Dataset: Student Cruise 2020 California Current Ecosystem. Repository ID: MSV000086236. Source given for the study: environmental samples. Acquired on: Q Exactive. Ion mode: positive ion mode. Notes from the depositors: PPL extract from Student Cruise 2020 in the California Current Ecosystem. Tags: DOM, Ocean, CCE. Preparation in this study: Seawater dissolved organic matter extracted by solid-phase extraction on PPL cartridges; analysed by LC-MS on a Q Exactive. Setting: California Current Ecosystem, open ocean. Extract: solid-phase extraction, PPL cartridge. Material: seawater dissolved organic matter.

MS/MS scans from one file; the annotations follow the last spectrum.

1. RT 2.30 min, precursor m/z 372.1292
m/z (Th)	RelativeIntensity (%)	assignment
127.0393	31	C6H7O3+
231.1014	23
245.0808	28	C14H13O4+
263.0923	29	C14H15O5+
273.0760	22	C15H13O5+ loss of CH9NO4
273.1122	32
277.1076	21	C15H17O5+ loss of CH5NO4
291.0870	56	C15H15O6+ loss of CH7NO3
291.1234	40
301.1071	30
309.0988	41	C15H17O7+ loss of CH5NO2
319.0818	53	C16H15O7+ loss of 2 H2O + NH3
319.1184	54
337.0933	100	C16H17O8+ loss of H2O + NH3
337.1298	67
354.1148	26
355.0997	67
355.1475	37
2. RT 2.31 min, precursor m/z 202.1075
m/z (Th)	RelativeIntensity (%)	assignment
82.0658	13	C5H8N+
83.0498	66	C5H7O+
84.0450	18	C4H6NO+
86.0607	14	C4H8NO+
97.0653	9	C6H9O+
98.0606	10	C5H8NO+
99.0447	8	C5H7O2+
100.0762	14	C5H10NO+
110.0605	34	C6H8NO+ loss of C3H8O3
111.0444	58	C6H7O2+ loss of C3H9NO2
125.0600	22	C7H9O2+ loss of C2H7NO2
126.0553	9	C6H8NO2+ loss of C3H8O2
128.0708	100	C6H10NO2+ loss of C3H6O2
142.0864	23	C7H12NO2+ loss of C2H4O2
152.0707	20	C8H10NO2+ loss of CH6O2
170.0813	26	C8H12NO3+ loss of CH4O
184.0970	18	C9H14NO3+ loss of H2O
202.1070	10	C9H16NO4+ precursor
3. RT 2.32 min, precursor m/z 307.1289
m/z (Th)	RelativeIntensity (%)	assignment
95.0498	3	C6H7O+
124.0763	3	C7H10NO+
136.0761	3	C8H10NO+
216.1031	3	C13H14NO2+ loss of C2H5NO3
219.1130	3	C12H15N2O2+ loss of C3H4O3
244.0975	3	C14H14NO3+ loss of CH5NO2
245.1298	4	C14H17N2O2+ loss of CH2O3
246.1129	3	C14H16NO3+ loss of CH3NO2
247.1078	3	C13H15N2O3+ loss of C2H4O2
261.1237	8	C14H17N2O3+ loss of CH2O2
262.1090	4	C14H16NO4+ loss of CH3NO
263.1399	7	C14H19N2O3+ loss of CO2
275.1032	8	C14H15N2O4+ loss of CH4O
279.1346	4	C14H19N2O4+ loss of CO
289.1187	22	C15H17N2O4+ loss of H2O
289.1539	7
290.0996	5
307.1302	100	C15H19N2O5+ precursor
4. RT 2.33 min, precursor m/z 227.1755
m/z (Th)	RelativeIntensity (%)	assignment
79.0548	2	C6H7+
96.0812	22	C6H10N+
97.0652	1
113.1076	4	C6H13N2+
114.0916	14	C6H12NO+
115.0756	1	C6H11O2+
209.1649	24	C12H21N2O+ loss of H2O
227.1754	100	C12H23N2O2+ precursor
5. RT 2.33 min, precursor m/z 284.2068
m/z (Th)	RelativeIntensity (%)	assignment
89.0603	67	C4H9O2+
133.0861	57	C6H13O3+
149.0962	3
151.0966	5	C6H15O4+
177.0916	3
177.1129	8
195.1229	4	C8H19O5+ loss of C4H11NO
206.0814	3
220.0968	6
224.0922	3
238.1079	4
239.1492	100	C10H23O6+ loss of C2H7N
248.0923	3
248.1294	3
266.1000	11
266.1404	5
267.1341	9
6. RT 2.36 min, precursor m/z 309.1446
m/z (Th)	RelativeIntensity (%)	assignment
124.0756	5	C7H10NO+
162.0917	4	C10H12NO+
204.1028	4	C12H14NO2+
245.1280	4
246.0763	4	C13H12NO4+ loss of C2H9NO
246.1125	7	C14H16NO3+ loss of CH5NO2
247.1448	4	C14H19N2O2+ loss of CH2O3
249.1250	7	C13H17N2O3+ loss of C2H4O2
263.1034	4	C13H15N2O4+ loss of C2H6O
263.1390	8	C14H19N2O3+ loss of CH2O2
264.1213	5
273.1229	5
274.1090	6	C15H16NO4+ loss of H2O + NH3
277.1184	7	C14H17N2O4+ loss of CH4O
291.0982	17
291.1344	32	C15H19N2O4+ loss of H2O
292.1204	11
309.1461	100	C15H21N2O5+ precursor
7. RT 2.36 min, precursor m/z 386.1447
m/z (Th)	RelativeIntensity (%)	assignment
99.0445	17	C5H7O2+
155.0339	36	C7H7O4+
169.0497	28	C8H9O4+
215.1067	25	C14H15O2+
259.0968	35	C15H15O4+
277.1071	17
287.0917	29	C16H15O5+ loss of CH9NO4
305.1024	56	C16H17O6+ loss of CH7NO3
315.0865	22	C17H15O6+ loss of H9NO3
315.1230	26
323.1137	50	C16H19O7+ loss of CH5NO2
333.0971	61	C17H17O7+ loss of 2 H2O + NH3
333.1344	31
351.0710	19
351.1089	100	C17H19O8+ loss of H2O + NH3
351.1452	26
368.1371	19
369.1189	77	C17H21O9+ loss of NH3
8. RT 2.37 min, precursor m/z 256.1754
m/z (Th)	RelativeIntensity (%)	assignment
89.0603	100	C4H9O2+
133.0861	70	C6H13O3+
151.0966	6	C6H15O4+
177.1123	10	C8H17O4+ loss of C2H9NO2
195.1228	5	C8H19O5+ loss of C2H7NO
239.1490	73	C10H23O6+ loss of NH3
9. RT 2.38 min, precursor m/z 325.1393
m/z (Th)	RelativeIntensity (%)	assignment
124.0759	7	C7H10NO+
173.0962	6	C12H13O+
218.1183	8	C13H16NO2+
220.0966	12
261.1227	8
262.1081	13	C14H16NO4+ loss of CH5NO2
263.0494	7
265.1185	10	C13H17N2O4+ loss of C2H4O2
279.1345	18	C14H19N2O4+ loss of CH2O2
280.1172	10
289.1175	11
293.1141	13	C14H17N2O5+ loss of CH4O
307.0388	10
307.0918	8
307.1291	44	C15H19N2O5+ loss of H2O
307.1680	7
308.1112	21
325.1405	100	C15H21N2O6+ precursor
10. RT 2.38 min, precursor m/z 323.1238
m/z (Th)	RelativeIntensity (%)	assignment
110.0602	6	C6H8NO+
124.0761	5	C7H10NO+
145.1016	5	C11H13+
234.1123	6
259.1064	9	C11H17NO6+•
260.0927	10	C14H14NO4+ loss of CH5NO2
261.1233	7
263.1034	7	C13H15N2O4+ loss of C2H4O2
277.1188	19	C14H17N2O4+ loss of CH2O2
278.1042	6	C14H16NO5+ loss of CH3NO
287.1025	8
291.0983	15	C14H15N2O5+ loss of CH4O
291.1327	6
305.1136	36	C15H17N2O5+ loss of H2O
305.1502	28
306.0988	9	C15H16NO6+ loss of NH3
306.1378	8
323.1244	100	C15H19N2O6+ precursor
11. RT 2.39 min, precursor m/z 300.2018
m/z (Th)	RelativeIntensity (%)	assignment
89.0603	100	C4H9O2+
133.0862	59	C6H13O3+
177.1124	16
195.1234	4	C8H19O5+
227.1756	4
239.1498	4
282.0982	3
283.1239	3
283.1753	44	C12H27O7+ loss of NH3
12. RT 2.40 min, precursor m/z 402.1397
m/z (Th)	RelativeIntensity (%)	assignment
231.1015	26	C14H15O3+
247.0972	20	C14H15O4+
257.0803	19
275.0919	30	C15H15O5+
285.1130	23
293.1026	28	C15H17O6+
303.0863	44
303.1228	27
321.0972	76	C16H17O7+ loss of CH7NO3
321.1336	25
331.0811	24
331.1190	24
339.1066	56
349.0919	68
349.1289	42
367.1028	100	C17H19O9+ loss of H2O + NH3
367.1402	34
385.1103	53
13. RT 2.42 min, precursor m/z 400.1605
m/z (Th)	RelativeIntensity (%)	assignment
99.0446	31	C5H7O2+
111.0446	24	C6H7O2+
127.0391	22	C6H7O3+
155.0341	56	C7H7O4+
169.0497	100	C8H9O4+
187.0605	30	C8H11O5+
273.1122	26	C16H17O4+
301.1073	37	C17H17O5+ loss of CH9NO4
319.0822	28	C16H15O7+ loss of C2H11NO2
319.1180	50	C17H19O6+ loss of CH7NO3
329.1024	32	C18H17O6+ loss of H9NO3
337.0927	29	C16H17O8+ loss of C2H9NO
347.0759	31
347.1133	59	C18H19O7+ loss of 2 H2O + NH3
365.0872	54
365.1251	71	C18H21O8+ loss of H2O + NH3
383.0979	33
383.1403	54
14. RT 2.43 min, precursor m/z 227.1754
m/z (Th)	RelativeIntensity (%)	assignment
79.0548	2	C6H7+
96.0812	22	C6H10N+
97.0652	1
113.1076	4	C6H13N2+
114.0916	23	C6H12NO+
115.0756	1	C6H11O2+
209.1648	23	C12H21N2O+ loss of H2O
227.1753	100	C12H23N2O2+ precursor
15. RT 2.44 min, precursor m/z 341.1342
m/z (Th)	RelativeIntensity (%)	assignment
124.0761	16	C7H10NO+
189.0914	15	C12H13O2+
228.1789	22
234.1126	20	C13H16NO3+
263.1029	15	C13H15N2O4+ loss of C2H6O3
277.1150	22
278.1036	25	C14H16NO5+ loss of CH5NO2
281.1137	22	C13H17N2O5+ loss of C2H4O2
295.1286	20
296.1108	18
305.1100	23
306.0989	32	C15H16NO6+ loss of H2O + NH3
309.1089	17	C14H17N2O6+ loss of CH4O
323.1236	71
323.1609	19
324.1095	73	C15H18NO7+ loss of NH3
324.1459	16
341.1366	100	C15H21N2O7+ precursor
16. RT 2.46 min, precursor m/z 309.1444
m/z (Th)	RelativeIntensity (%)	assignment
81.0706	5	C6H9+
124.0760	6	C7H10NO+
202.1236	4	C13H16NO+
220.0971	5	C12H14NO3+ loss of C3H7NO2
235.1087	5	C12H15N2O3+ loss of C3H6O2
246.1128	7	C14H16NO3+ loss of CH5NO2
247.1454	5	C14H19N2O2+ loss of CH2O3
249.1247	5	C13H17N2O3+ loss of C2H4O2
263.1016	5
263.1386	9
264.1244	6	C14H18NO4+ loss of CH3NO
273.1228	6
274.1081	6	C15H16NO4+ loss of H2O + NH3
277.1191	9	C14H17N2O4+ loss of CH4O
291.0988	15
291.1346	31	C15H19N2O4+ loss of H2O
292.1207	9
309.1460	100	C15H21N2O5+ precursor
17. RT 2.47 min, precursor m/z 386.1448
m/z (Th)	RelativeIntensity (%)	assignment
85.0291	15	C4H5O2+
155.0340	36	C7H7O4+
189.0910	17	C12H13O2+
213.0906	17
215.1064	17
243.1019	18	C15H15O3+
245.0819	15	C14H13O4+
259.0967	28	C15H15O4+
287.0919	30	C16H15O5+ loss of CH9NO4
305.1027	59	C16H17O6+ loss of CH7NO3
323.1149	39
333.0974	57	C17H17O7+ loss of 2 H2O + NH3
333.1345	31
351.0708	15
351.1089	100	C17H19O8+ loss of H2O + NH3
351.1451	22
369.1190	69	C17H21O9+ loss of NH3
386.1457	25	C17H24NO9+ precursor
18. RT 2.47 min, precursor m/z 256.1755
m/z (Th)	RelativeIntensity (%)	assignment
89.0603	100	C4H9O2+
133.0861	69	C6H13O3+
151.0968	6	C6H15O4+
177.1124	8	C8H17O4+ loss of C2H9NO2
195.1228	6	C8H19O5+ loss of C2H7NO
196.1330	4
239.1491	76	C10H23O6+ loss of NH3
19. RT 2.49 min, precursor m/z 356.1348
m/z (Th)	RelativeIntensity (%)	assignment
111.0444	28	C6H7O2+
127.0392	35	C6H7O3+
130.1592	80
169.0495	58	C8H9O4+
179.0341	44	C9H7O4+
239.0548	46
275.0921	35	C15H15O5+ loss of CH7NO3
289.0919	46	C12H17O8+ loss of C4H5N
292.1192	34	C15H18NO5+ loss of CH2O2 + H2O
293.1039	38	C15H17O6+ loss of CH5NO2
303.0876	27	C16H15O6+ loss of 2 H2O + NH3
303.1234	30
320.1137	40	C16H18NO6+ loss of 2 H2O
321.1002	74
321.1368	33
338.1243	52	C16H20NO7+ loss of H2O
339.1096	100	C16H19O8+ loss of NH3
356.1341	65	C16H22NO8+ precursor
20. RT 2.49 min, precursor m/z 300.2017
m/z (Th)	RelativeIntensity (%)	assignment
89.0603	100	C4H9O2+
133.0861	60	C6H13O3+
177.1123	17
195.1231	4
239.1490	4
283.1752	45	C12H27O7+ loss of NH3

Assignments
1 (372.1292): Ion formula C16H22NO9+; adduct and structure open.
2 (202.1075): Ion formula C9H16NO4+; adduct and structure open.
3 (307.1289): Ion formula C15H19N2O5+; adduct and structure open.
4 (227.1755): Ion formula C12H23N2O2+; adduct and structure open.
5 (284.2068): C12H30NO6+; most likely C12H26O6 as [M+NH4]+. No structure assigned. Likely class: Organooxygen compounds.
Structure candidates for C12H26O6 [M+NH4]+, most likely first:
  3,6,9,12,15-Pentaoxaheptadecan-1-ol, CCOCCOCCOCCOCCOCCO: 0.41
  other: 0.59
6 (309.1446): Ion formula C15H21N2O5+; adduct and structure open.
7 (386.1447): Ion formula C17H24NO9+; adduct and structure open.
8 (256.1754): pentaethylene glycol, OCCOCCOCCOCCOCCO; C10H22O6, [M+NH4]+. No standard was run. Likely class: Organooxygen compounds.
Structure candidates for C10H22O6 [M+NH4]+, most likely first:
  pentaethylene glycol, OCCOCCOCCOCCOCCO: 0.91
  other: 0.09
9 (325.1393): Ion formula C15H21N2O6+; adduct and structure open.
10 (323.1238): Ion formula C15H19N2O6+; adduct and structure open.
11 (300.2018): Hexaethylene glycol, OCCOCCOCCOCCOCCOCCO; C12H26O7, [M+NH4]+. No standard was run. Likely class: Organooxygen compounds.
Structure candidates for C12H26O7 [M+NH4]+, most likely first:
  Hexaethylene glycol, OCCOCCOCCOCCOCCOCCO: 0.95
  other: 0.05
12 (402.1397): C17H24NO10+; most likely C17H20O10 as [M+NH4]+. No structure assigned.
13 (400.1605): C18H26NO9+; most likely C18H22O9 as [M+NH4]+. No structure assigned.
14 (227.1754): Ion formula C12H23N2O2+; adduct and structure open.
15 (341.1342): Ion formula C15H21N2O7+; adduct and structure open.
16 (309.1444): Ion formula C15H21N2O5+; adduct and structure open.
17 (386.1448): Ion formula C17H24NO9+; adduct and structure open.
18 (256.1755): pentaethylene glycol, OCCOCCOCCOCCOCCO; C10H22O6, [M+NH4]+. No standard was run.
Structure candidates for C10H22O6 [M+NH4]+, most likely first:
  pentaethylene glycol, OCCOCCOCCOCCOCCO: 0.91
  other: 0.09
19 (356.1348): Ion formula C16H22NO8+; adduct and structure open.
20 (300.2017): Hexaethylene glycol, OCCOCCOCCOCCOCCOCCO; C12H26O7, [M+NH4]+. No standard was run. Likely class: Organooxygen compounds.
Structure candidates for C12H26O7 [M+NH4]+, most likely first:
  Hexaethylene glycol, OCCOCCOCCOCCOCCOCCO: 0.95
  other: 0.05
